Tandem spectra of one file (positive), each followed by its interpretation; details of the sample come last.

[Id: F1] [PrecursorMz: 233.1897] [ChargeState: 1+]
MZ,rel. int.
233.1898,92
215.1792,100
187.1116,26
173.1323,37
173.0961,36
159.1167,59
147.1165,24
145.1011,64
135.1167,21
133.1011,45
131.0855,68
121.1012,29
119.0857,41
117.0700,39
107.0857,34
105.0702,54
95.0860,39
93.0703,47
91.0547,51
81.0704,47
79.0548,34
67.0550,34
Composition C16H25O+; not identified further. (p = 1.00). CE 27.5.
Annotated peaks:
m/z 233.1898 C16H25O+ precursor
m/z 215.1792 C16H23+
m/z 173.1323 C13H17+
m/z 159.1167 C12H15+
m/z 147.1165 C11H15+
m/z 145.1011 C11H13+
m/z 135.1167 C10H15+
m/z 133.1011 C10H13+
m/z 131.0855 C10H11+
m/z 121.1012 C9H13+
m/z 119.0857 C9H11+
m/z 117.0700 C9H9+
m/z 107.0857 C8H11+
m/z 105.0702 C8H9+
m/z 95.0860 C7H11+
m/z 93.0703 C7H9+
m/z 91.0547 C7H7+
m/z 81.0704 C6H9+
m/z 79.0548 C6H7+
m/z 67.0550 C5H7+

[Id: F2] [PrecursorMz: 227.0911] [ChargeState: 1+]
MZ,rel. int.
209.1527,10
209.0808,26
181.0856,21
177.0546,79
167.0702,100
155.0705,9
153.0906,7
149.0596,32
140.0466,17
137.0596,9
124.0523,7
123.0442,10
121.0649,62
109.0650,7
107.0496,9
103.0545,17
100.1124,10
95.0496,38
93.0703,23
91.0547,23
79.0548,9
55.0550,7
Composition C11H15O5+; not identified further. (p = 1.00). CE 27.5.
Annotated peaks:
m/z 209.0808 C11H13O4+
m/z 181.0856 C10H13O3+
m/z 177.0546 C10H9O3+
m/z 167.0702 C9H11O3+
m/z 155.0705 C8H11O3+
m/z 153.0906 C9H13O2+
m/z 149.0596 C9H9O2+
m/z 140.0466 C7H8O3+•
m/z 137.0596 C8H9O2+
m/z 123.0442 C7H7O2+
m/z 121.0649 C8H9O+
m/z 109.0650 C7H9O+
m/z 107.0496 C7H7O+
m/z 103.0545 C8H7+
m/z 95.0496 C6H7O+
m/z 93.0703 C7H9+
m/z 91.0547 C7H7+
m/z 79.0548 C6H7+
m/z 55.0550 C4H7+

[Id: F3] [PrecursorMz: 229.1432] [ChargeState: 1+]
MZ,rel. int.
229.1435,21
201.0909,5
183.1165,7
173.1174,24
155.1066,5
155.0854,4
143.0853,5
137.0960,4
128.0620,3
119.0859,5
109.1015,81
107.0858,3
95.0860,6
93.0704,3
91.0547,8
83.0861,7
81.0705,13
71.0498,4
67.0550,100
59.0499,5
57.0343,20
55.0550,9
Ion C12H21O4+, likely [M+H]+ of C12H20O4; structure open. (p = 0.94). CE 27.5.
Annotated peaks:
m/z 229.1435 C12H21O4+ precursor
m/z 173.1174 C9H17O3+
m/z 155.1066 C9H15O2+
m/z 143.0853 C11H11+
m/z 119.0859 C9H11+
m/z 109.1015 C8H13+
m/z 95.0860 C7H11+
m/z 91.0547 C7H7+
m/z 83.0861 C6H11+
m/z 81.0705 C6H9+
m/z 67.0550 C5H7+
m/z 59.0499 C3H7O+
m/z 57.0343 C3H5O+
m/z 55.0550 C4H7+

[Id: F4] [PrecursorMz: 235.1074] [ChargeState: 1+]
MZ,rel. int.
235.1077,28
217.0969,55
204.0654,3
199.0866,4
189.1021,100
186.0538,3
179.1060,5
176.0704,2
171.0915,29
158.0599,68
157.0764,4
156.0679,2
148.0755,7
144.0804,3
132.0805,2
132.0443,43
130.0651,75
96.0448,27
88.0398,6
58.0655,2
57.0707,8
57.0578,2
Ion C12H15N2O3+, likely [M+H]+ of C12H14N2O3; structure open. (p = 0.95). CE 27.5.
Chance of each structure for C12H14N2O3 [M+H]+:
CN1C(C(=O)O)CC2(O)c3ccccc3NC12, p=0.18
CNC(CC1C(=O)Nc2ccccc21)C(=O)O (in silico), p=0.05
something else, p=0.77
Annotated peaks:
m/z 235.1077 C12H15N2O3+ precursor
m/z 217.0969 C12H13N2O2+
m/z 189.1021 C11H13N2O+
m/z 179.1060 C11H15O2+
m/z 171.0915 C11H11N2+
m/z 158.0599 C10H8NO+
m/z 157.0764 C10H9N2+
m/z 148.0755 C9H10NO+
m/z 132.0443 C8H6NO+
m/z 130.0651 C9H8N+
m/z 96.0448 C5H6NO+
m/z 88.0398 C3H6NO2+
m/z 57.0707 C4H9+

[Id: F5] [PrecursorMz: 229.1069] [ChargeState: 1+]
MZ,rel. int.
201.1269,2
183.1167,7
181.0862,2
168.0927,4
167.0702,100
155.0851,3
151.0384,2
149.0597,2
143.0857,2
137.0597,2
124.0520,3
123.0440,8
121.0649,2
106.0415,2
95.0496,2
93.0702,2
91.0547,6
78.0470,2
Ion C11H17O5+, likely [M+H]+ of C11H16O5; structure open. Class: Phenols. (p = 0.97). CE 27.5.
Chance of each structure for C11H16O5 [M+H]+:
3-(4-hydroxy-3,5-dimethoxyphenyl)propane-1,2-diol, COc1cc(CC(O)CO)cc(OC)c1O, p=0.49
something else, p=0.51
Annotated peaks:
m/z 167.0702 C9H11O3+
m/z 123.0440 C7H7O2+
m/z 91.0547 C7H7+

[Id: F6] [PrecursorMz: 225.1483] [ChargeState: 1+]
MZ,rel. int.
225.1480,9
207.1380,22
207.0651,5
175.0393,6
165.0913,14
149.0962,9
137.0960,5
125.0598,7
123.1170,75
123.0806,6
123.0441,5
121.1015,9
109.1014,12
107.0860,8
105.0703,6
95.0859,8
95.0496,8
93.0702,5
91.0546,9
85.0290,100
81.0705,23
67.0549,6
Composition C13H21O3+; not identified further. (p = 1.00). CE 27.5.
Annotated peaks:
m/z 225.1480 C13H21O3+ precursor
m/z 207.1380 C13H19O2+
m/z 165.0913 C10H13O2+
m/z 149.0962 C10H13O+
m/z 137.0960 C9H13O+
m/z 125.0598 C7H9O2+
m/z 123.1170 C9H15+
m/z 123.0806 C8H11O+
m/z 123.0441 C7H7O2+
m/z 121.1015 C9H13+
m/z 109.1014 C8H13+
m/z 107.0860 C8H11+
m/z 105.0703 C8H9+
m/z 95.0859 C7H11+
m/z 95.0496 C6H7O+
m/z 93.0702 C7H9+
m/z 91.0546 C7H7+
m/z 85.0290 C4H5O2+
m/z 81.0705 C6H9+
m/z 67.0549 C5H7+

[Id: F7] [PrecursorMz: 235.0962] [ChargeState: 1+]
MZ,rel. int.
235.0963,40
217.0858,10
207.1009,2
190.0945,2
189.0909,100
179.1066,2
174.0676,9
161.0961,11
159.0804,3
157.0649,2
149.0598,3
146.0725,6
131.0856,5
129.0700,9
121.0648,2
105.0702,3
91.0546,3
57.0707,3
Composition C13H15O4+; not identified further. (p = 1.00). CE 27.5.
Annotated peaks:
m/z 235.0963 C13H15O4+ precursor
m/z 217.0858 C13H13O3+
m/z 189.0909 C12H13O2+
m/z 161.0961 C11H13O+
m/z 131.0856 C10H11+
m/z 129.0700 C10H9+

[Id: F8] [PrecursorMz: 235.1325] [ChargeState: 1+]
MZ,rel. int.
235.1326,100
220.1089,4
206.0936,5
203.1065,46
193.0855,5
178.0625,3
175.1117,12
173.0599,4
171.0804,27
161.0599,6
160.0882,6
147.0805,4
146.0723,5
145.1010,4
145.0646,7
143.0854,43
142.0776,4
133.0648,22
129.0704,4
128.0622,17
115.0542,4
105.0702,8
Composition C14H19O3+; not identified further. (p = 0.99). CE 27.5.
Annotated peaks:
m/z 235.1326 C14H19O3+ precursor
m/z 206.0936 C12H14O3+•
m/z 203.1065 C13H15O2+
m/z 193.0855 C11H13O3+
m/z 175.1117 C12H15O+
m/z 173.0599 C11H9O2+
m/z 171.0804 C12H11O+
m/z 161.0599 C10H9O2+
m/z 160.0882 C11H12O+•
m/z 147.0805 C10H11O+
m/z 146.0723 C10H10O+•
m/z 145.1010 C11H13+
m/z 145.0646 C10H9O+
m/z 143.0854 C11H11+
m/z 133.0648 C9H9O+
m/z 129.0704 C10H9+
m/z 128.0622 C10H8+•
m/z 115.0542 C9H7+
m/z 105.0702 C8H9+

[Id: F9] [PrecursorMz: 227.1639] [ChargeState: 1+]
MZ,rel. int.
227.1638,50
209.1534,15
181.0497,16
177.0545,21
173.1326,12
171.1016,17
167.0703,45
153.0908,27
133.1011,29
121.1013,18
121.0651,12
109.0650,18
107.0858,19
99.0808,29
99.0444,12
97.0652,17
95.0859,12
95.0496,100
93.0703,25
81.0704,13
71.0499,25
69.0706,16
Ion C13H23O3+, likely [M+H]+ of C13H22O3; structure open. (p = 0.91). CE 27.5.
Annotated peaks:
m/z 227.1638 C13H23O3+ precursor
m/z 209.1534 C13H21O2+
m/z 173.1326 C13H17+
m/z 171.1016 C9H15O3+
m/z 153.0908 C9H13O2+
m/z 133.1011 C10H13+
m/z 121.1013 C9H13+
m/z 121.0651 C8H9O+
m/z 109.0650 C7H9O+
m/z 107.0858 C8H11+
m/z 99.0808 C6H11O+
m/z 99.0444 C5H7O2+
m/z 97.0652 C6H9O+
m/z 95.0859 C7H11+
m/z 95.0496 C6H7O+
m/z 93.0703 C7H9+
m/z 81.0704 C6H9+
m/z 71.0499 C4H7O+
m/z 69.0706 C5H9+

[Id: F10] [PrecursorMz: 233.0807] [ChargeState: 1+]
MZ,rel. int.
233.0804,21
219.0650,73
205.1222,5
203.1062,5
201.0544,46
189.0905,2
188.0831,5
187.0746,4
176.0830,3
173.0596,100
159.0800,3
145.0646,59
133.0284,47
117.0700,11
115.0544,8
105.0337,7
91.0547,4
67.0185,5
Ion C13H13O4+, likely [M+H]+ of C13H12O4; structure open. (p = 0.84). CE 27.5.
Annotated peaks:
m/z 233.0804 C13H13O4+ precursor
m/z 219.0650 C12H11O4+
m/z 201.0544 C12H9O3+
m/z 173.0596 C11H9O2+
m/z 145.0646 C10H9O+
m/z 133.0284 C8H5O2+
m/z 117.0700 C9H9+
m/z 115.0544 C9H7+
m/z 105.0337 C7H5O+
m/z 91.0547 C7H7+
m/z 67.0185 C4H3O+

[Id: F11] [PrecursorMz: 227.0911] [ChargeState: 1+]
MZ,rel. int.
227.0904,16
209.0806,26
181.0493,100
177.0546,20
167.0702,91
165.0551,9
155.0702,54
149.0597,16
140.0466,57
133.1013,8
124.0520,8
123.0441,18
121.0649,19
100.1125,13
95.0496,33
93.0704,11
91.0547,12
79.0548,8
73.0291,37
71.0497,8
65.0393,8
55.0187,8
Ion C11H15O5+, likely [M+H]+ of C11H14O5; structure open. Class: Organooxygen compounds. (p = 0.96). CE 27.5.
Chance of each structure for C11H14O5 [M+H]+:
COc1cc(C(=O)CCO)cc(OC)c1O, p=0.19
something else, p=0.81
Annotated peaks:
m/z 227.0904 C11H15O5+ precursor
m/z 209.0806 C11H13O4+
m/z 181.0493 C9H9O4+
m/z 177.0546 C10H9O3+
m/z 167.0702 C9H11O3+
m/z 165.0551 C9H9O3+
m/z 155.0702 C8H11O3+
m/z 149.0597 C9H9O2+
m/z 140.0466 C7H8O3+•
m/z 123.0441 C7H7O2+
m/z 121.0649 C8H9O+
m/z 95.0496 C6H7O+
m/z 93.0704 C7H9+
m/z 91.0547 C7H7+
m/z 79.0548 C6H7+
m/z 73.0291 C3H5O2+
m/z 71.0497 C4H7O+
m/z 65.0393 C5H5+
m/z 55.0187 C3H3O+

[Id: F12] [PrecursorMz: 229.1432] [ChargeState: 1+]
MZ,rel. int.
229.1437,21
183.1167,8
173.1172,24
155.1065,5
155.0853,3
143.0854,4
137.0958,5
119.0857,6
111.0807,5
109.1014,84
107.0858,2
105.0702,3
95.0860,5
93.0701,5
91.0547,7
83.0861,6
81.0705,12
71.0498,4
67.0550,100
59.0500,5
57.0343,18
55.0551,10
Ion C12H21O4+, likely [M+H]+ of C12H20O4; structure open. (p = 0.94). CE 27.5.
Annotated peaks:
m/z 229.1437 C12H21O4+ precursor
m/z 173.1172 C9H17O3+
m/z 155.1065 C9H15O2+
m/z 143.0854 C11H11+
m/z 137.0958 C9H13O+
m/z 119.0857 C9H11+
m/z 111.0807 C7H11O+
m/z 109.1014 C8H13+
m/z 95.0860 C7H11+
m/z 93.0701 C7H9+
m/z 91.0547 C7H7+
m/z 83.0861 C6H11+
m/z 81.0705 C6H9+
m/z 67.0550 C5H7+
m/z 59.0500 C3H7O+
m/z 57.0343 C3H5O+
m/z 55.0551 C4H7+

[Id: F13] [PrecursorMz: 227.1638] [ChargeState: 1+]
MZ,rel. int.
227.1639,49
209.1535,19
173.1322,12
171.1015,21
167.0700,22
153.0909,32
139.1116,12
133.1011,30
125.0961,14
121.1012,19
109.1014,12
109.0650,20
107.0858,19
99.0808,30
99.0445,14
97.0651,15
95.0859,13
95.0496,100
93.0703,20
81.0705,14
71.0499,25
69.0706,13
Ion C13H23O3+, likely [M+H]+ of C13H22O3; structure open. (p = 0.93). CE 27.5.
Annotated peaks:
m/z 227.1639 C13H23O3+ precursor
m/z 209.1535 C13H21O2+
m/z 173.1322 C13H17+
m/z 171.1015 C9H15O3+
m/z 153.0909 C9H13O2+
m/z 139.1116 C9H15O+
m/z 133.1011 C10H13+
m/z 125.0961 C8H13O+
m/z 121.1012 C9H13+
m/z 109.1014 C8H13+
m/z 109.0650 C7H9O+
m/z 107.0858 C8H11+
m/z 99.0808 C6H11O+
m/z 99.0445 C5H7O2+
m/z 97.0651 C6H9O+
m/z 95.0859 C7H11+
m/z 95.0496 C6H7O+
m/z 93.0703 C7H9+
m/z 81.0705 C6H9+
m/z 71.0499 C4H7O+
m/z 69.0706 C5H9+

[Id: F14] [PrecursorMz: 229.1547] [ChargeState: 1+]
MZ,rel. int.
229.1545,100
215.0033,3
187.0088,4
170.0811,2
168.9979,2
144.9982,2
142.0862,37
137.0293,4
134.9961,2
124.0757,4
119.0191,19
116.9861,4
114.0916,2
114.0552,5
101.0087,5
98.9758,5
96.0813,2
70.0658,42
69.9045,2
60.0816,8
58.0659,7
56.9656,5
Composition C11H21N2O3+; not identified further. Class: Carboxylic acids and derivatives. (p = 1.00). CE 27.5.
Chance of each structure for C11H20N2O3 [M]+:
Tmap, CC(C(=O)N1CCCC1C(=O)[O-])[N+](C)(C)C, p=0.30
something else, p=0.70
Annotated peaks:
m/z 229.1545 C11H21N2O3+ precursor
m/z 170.0811 C8H12NO3+
m/z 142.0862 C7H12NO2+
m/z 124.0757 C7H10NO+
m/z 114.0916 C6H12NO+
m/z 114.0552 C5H8NO2+
m/z 96.0813 C6H10N+
m/z 70.0658 C4H8N+
m/z 60.0816 C3H10N+
m/z 58.0659 C3H8N+

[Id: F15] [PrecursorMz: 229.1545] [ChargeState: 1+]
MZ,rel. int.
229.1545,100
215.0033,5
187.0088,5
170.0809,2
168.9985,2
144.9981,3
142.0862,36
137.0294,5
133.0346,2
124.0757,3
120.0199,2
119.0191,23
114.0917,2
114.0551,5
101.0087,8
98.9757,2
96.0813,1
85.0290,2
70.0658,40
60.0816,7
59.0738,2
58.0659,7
Composition C11H21N2O3+; not identified further. Class: Carboxylic acids and derivatives. (p = 1.00). CE 27.5.
Chance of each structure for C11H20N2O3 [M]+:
Tmap, CC(C(=O)N1CCCC1C(=O)[O-])[N+](C)(C)C, p=0.30
something else, p=0.70
Annotated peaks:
m/z 229.1545 C11H21N2O3+ precursor
m/z 170.0809 C8H12NO3+
m/z 142.0862 C7H12NO2+
m/z 124.0757 C7H10NO+
m/z 114.0917 C6H12NO+
m/z 114.0551 C5H8NO2+
m/z 85.0290 C4H5O2+
m/z 70.0658 C4H8N+
m/z 60.0816 C3H10N+
m/z 58.0659 C3H8N+

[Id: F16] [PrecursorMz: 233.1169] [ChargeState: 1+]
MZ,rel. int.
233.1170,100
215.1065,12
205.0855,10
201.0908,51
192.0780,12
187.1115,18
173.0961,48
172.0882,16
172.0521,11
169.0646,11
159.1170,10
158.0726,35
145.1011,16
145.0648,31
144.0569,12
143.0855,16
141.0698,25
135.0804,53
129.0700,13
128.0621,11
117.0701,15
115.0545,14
Composition C14H17O3+; not identified further. (p = 1.00). CE 27.5.
Annotated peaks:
m/z 233.1170 C14H17O3+ precursor
m/z 215.1065 C14H15O2+
m/z 205.0855 C12H13O3+
m/z 201.0908 C13H13O2+
m/z 192.0780 C11H12O3+•
m/z 187.1115 C13H15O+
m/z 173.0961 C12H13O+
m/z 172.0882 C12H12O+•
m/z 172.0521 C11H8O2+•
m/z 169.0646 C12H9O+
m/z 159.1170 C12H15+
m/z 158.0726 C11H10O+•
m/z 145.1011 C11H13+
m/z 145.0648 C10H9O+
m/z 144.0569 C10H8O+•
m/z 143.0855 C11H11+
m/z 141.0698 C11H9+
m/z 135.0804 C9H11O+
m/z 129.0700 C10H9+
m/z 128.0621 C10H8+•
m/z 117.0701 C9H9+
m/z 115.0545 C9H7+

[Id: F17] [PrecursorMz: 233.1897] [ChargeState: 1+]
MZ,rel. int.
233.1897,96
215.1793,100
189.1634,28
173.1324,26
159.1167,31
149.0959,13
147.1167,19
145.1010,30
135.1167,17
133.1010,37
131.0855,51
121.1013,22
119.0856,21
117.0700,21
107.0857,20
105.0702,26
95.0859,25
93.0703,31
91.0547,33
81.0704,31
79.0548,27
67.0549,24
Composition C16H25O+; not identified further. (p = 1.00). CE 27.5.
Annotated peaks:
m/z 233.1897 C16H25O+ precursor
m/z 215.1793 C16H23+
m/z 189.1634 C14H21+
m/z 173.1324 C13H17+
m/z 159.1167 C12H15+
m/z 149.0959 C10H13O+
m/z 147.1167 C11H15+
m/z 145.1010 C11H13+
m/z 135.1167 C10H15+
m/z 133.1010 C10H13+
m/z 131.0855 C10H11+
m/z 121.1013 C9H13+
m/z 119.0856 C9H11+
m/z 117.0700 C9H9+
m/z 107.0857 C8H11+
m/z 105.0702 C8H9+
m/z 95.0859 C7H11+
m/z 93.0703 C7H9+
m/z 91.0547 C7H7+
m/z 81.0704 C6H9+
m/z 79.0548 C6H7+
m/z 67.0549 C5H7+

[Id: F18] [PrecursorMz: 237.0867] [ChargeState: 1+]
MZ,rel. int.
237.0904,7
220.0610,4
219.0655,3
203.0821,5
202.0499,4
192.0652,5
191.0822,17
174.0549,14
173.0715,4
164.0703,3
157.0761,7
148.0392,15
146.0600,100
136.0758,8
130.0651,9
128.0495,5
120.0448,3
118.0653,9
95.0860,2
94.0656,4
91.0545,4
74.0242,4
Ion C11H13N2O4+, likely [M+H]+ of C11H12N2O4; structure open. (p = 0.93). CE 27.5.
Chance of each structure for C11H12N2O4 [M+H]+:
O=C(O)C1CC2(OO)c3ccccc3NC2N1, p=0.22
NC(CC12OOC1Nc1ccccc12)C(=O)O, p=0.11
Formylkynurenine, NC(CC(=O)c1ccccc1NC=O)C(=O)O, p=0.08
O=C(O)C1CC2c3ccccc3N(O)C2(O)N1, p=0.07
2-amino-3-[(3S)-3-hydroperoxyindol-3-yl]propanoic acid, NC(CC1(OO)C=Nc2ccccc21)C(=O)O, p=0.06
something else, p=0.46
Annotated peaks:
m/z 220.0610 C11H10NO4+
m/z 192.0652 C10H10NO3+
m/z 191.0822 C10H11N2O2+
m/z 174.0549 C10H8NO2+
m/z 173.0715 C10H9N2O+
m/z 157.0761 C10H9N2+
m/z 148.0392 C8H6NO2+
m/z 146.0600 C9H8NO+
m/z 136.0758 C8H10NO+
m/z 130.0651 C9H8N+
m/z 128.0495 C9H6N+
m/z 118.0653 C8H8N+
m/z 94.0656 C6H8N+
m/z 91.0545 C7H7+

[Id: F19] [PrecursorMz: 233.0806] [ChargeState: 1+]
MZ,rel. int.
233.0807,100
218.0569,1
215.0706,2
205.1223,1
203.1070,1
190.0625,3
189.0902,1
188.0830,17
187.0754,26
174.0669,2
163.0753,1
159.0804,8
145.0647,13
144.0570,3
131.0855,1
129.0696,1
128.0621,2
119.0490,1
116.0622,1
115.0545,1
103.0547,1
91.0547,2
Composition C13H13O4+; not identified further. (p = 1.00). CE 27.5.
Annotated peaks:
m/z 233.0807 C13H13O4+ precursor
m/z 215.0706 C13H11O3+
m/z 190.0625 C11H10O3+•
m/z 189.0902 C12H13O2+
m/z 188.0830 C12H12O2+•
m/z 187.0754 C12H11O2+
m/z 159.0804 C11H11O+
m/z 145.0647 C10H9O+
m/z 144.0570 C10H8O+•
m/z 131.0855 C10H11+
m/z 129.0696 C10H9+
m/z 91.0547 C7H7+

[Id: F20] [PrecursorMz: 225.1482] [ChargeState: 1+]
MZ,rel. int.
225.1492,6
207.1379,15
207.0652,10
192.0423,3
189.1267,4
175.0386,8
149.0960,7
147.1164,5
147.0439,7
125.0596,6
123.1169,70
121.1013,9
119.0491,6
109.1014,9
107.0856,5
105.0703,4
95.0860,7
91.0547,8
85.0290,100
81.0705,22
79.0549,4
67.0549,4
Composition C13H21O3+; not identified further. (p = 1.00). CE 27.5.
Annotated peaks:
m/z 225.1492 C13H21O3+ precursor
m/z 207.1379 C13H19O2+
m/z 189.1267 C13H17O+
m/z 149.0960 C10H13O+
m/z 147.1164 C11H15+
m/z 125.0596 C7H9O2+
m/z 123.1169 C9H15+
m/z 121.1013 C9H13+
m/z 119.0491 C8H7O+
m/z 109.1014 C8H13+
m/z 107.0856 C8H11+
m/z 95.0860 C7H11+
m/z 91.0547 C7H7+
m/z 85.0290 C4H5O2+
m/z 81.0705 C6H9+
m/z 67.0549 C5H7+

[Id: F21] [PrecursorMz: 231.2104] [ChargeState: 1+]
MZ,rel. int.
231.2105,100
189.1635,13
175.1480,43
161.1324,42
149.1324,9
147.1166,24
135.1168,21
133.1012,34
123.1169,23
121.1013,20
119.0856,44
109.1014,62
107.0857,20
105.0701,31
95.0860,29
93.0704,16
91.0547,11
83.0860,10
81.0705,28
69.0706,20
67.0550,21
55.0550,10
Composition C17H27+; not identified further. (p = 1.00). CE 27.5.
Annotated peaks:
m/z 231.2105 C17H27+ precursor
m/z 189.1635 C14H21+
m/z 175.1480 C13H19+
m/z 161.1324 C12H17+
m/z 149.1324 C11H17+
m/z 147.1166 C11H15+
m/z 135.1168 C10H15+
m/z 133.1012 C10H13+
m/z 123.1169 C9H15+
m/z 121.1013 C9H13+
m/z 119.0856 C9H11+
m/z 109.1014 C8H13+
m/z 107.0857 C8H11+
m/z 105.0701 C8H9+
m/z 95.0860 C7H11+
m/z 93.0704 C7H9+
m/z 91.0547 C7H7+
m/z 83.0860 C6H11+
m/z 81.0705 C6H9+
m/z 69.0706 C5H9+
m/z 67.0550 C5H7+
m/z 55.0550 C4H7+

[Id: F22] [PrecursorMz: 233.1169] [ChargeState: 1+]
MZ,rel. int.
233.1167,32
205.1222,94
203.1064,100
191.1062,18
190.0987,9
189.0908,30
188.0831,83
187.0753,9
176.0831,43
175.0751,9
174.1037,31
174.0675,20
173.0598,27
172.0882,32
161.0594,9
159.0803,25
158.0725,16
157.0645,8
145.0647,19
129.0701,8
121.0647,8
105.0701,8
Composition C14H17O3+; not identified further. (p = 1.00). CE 27.5.
Annotated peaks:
m/z 233.1167 C14H17O3+ precursor
m/z 205.1222 C13H17O2+
m/z 203.1064 C13H15O2+
m/z 191.1062 C12H15O2+
m/z 189.0908 C12H13O2+
m/z 188.0831 C12H12O2+•
m/z 187.0753 C12H11O2+
m/z 176.0831 C11H12O2+•
m/z 175.0751 C11H11O2+
m/z 174.1037 C12H14O+•
m/z 174.0675 C11H10O2+•
m/z 173.0598 C11H9O2+
m/z 172.0882 C12H12O+•
m/z 161.0594 C10H9O2+
m/z 159.0803 C11H11O+
m/z 158.0725 C11H10O+•
m/z 157.0645 C11H9O+
m/z 145.0647 C10H9O+
m/z 129.0701 C10H9+
m/z 121.0647 C8H9O+
m/z 105.0701 C8H9+

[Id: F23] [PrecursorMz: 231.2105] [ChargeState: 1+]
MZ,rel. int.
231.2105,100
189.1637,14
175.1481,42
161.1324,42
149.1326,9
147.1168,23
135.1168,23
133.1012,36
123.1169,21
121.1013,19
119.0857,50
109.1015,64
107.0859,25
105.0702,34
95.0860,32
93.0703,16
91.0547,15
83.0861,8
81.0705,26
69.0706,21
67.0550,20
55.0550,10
Composition C17H27+; not identified further. (p = 1.00). CE 27.5.
Annotated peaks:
m/z 231.2105 C17H27+ precursor
m/z 189.1637 C14H21+
m/z 175.1481 C13H19+
m/z 161.1324 C12H17+
m/z 149.1326 C11H17+
m/z 147.1168 C11H15+
m/z 135.1168 C10H15+
m/z 133.1012 C10H13+
m/z 123.1169 C9H15+
m/z 121.1013 C9H13+
m/z 119.0857 C9H11+
m/z 109.1015 C8H13+
m/z 107.0859 C8H11+
m/z 105.0702 C8H9+
m/z 95.0860 C7H11+
m/z 93.0703 C7H9+
m/z 91.0547 C7H7+
m/z 83.0861 C6H11+
m/z 81.0705 C6H9+
m/z 69.0706 C5H9+
m/z 67.0550 C5H7+
m/z 55.0550 C4H7+

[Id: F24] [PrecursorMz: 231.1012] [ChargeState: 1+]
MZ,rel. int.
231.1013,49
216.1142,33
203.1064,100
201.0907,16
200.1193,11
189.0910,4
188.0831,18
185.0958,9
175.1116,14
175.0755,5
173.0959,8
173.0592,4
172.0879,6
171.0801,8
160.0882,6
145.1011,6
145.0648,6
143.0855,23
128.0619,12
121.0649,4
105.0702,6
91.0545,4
Composition C14H15O3+; not identified further. (p = 1.00). CE 27.5.
Annotated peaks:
m/z 231.1013 C14H15O3+ precursor
m/z 203.1064 C13H15O2+
m/z 201.0907 C13H13O2+
m/z 189.0910 C12H13O2+
m/z 188.0831 C12H12O2+•
m/z 185.0958 C13H13O+
m/z 175.1116 C12H15O+
m/z 175.0755 C11H11O2+
m/z 173.0959 C12H13O+
m/z 173.0592 C11H9O2+
m/z 171.0801 C12H11O+
m/z 145.1011 C11H13+
m/z 145.0648 C10H9O+
m/z 143.0855 C11H11+
m/z 128.0619 C10H8+•
m/z 121.0649 C8H9O+
m/z 105.0702 C8H9+

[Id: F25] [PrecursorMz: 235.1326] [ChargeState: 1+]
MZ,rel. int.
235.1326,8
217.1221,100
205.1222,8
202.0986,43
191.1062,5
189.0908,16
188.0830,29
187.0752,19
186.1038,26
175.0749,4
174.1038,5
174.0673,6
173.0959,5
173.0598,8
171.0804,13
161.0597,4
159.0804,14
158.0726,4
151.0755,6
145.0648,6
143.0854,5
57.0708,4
Composition C14H19O3+; not identified further. (p = 1.00). CE 27.5.
Annotated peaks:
m/z 235.1326 C14H19O3+ precursor
m/z 217.1221 C14H17O2+
m/z 205.1222 C13H17O2+
m/z 202.0986 C13H14O2+•
m/z 191.1062 C12H15O2+
m/z 189.0908 C12H13O2+
m/z 188.0830 C12H12O2+•
m/z 187.0752 C12H11O2+
m/z 186.1038 C13H14O+•
m/z 175.0749 C11H11O2+
m/z 173.0959 C12H13O+
m/z 173.0598 C11H9O2+
m/z 171.0804 C12H11O+
m/z 159.0804 C11H11O+
m/z 151.0755 C9H11O2+
m/z 145.0648 C10H9O+
m/z 143.0854 C11H11+
m/z 57.0708 C4H9+

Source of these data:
Source given for the study: Cinnamomum camphora
Instrument: Q Exactive
Title: Reference metabolome of Cinnamomum camphora, several tissues, redundant spectra removed
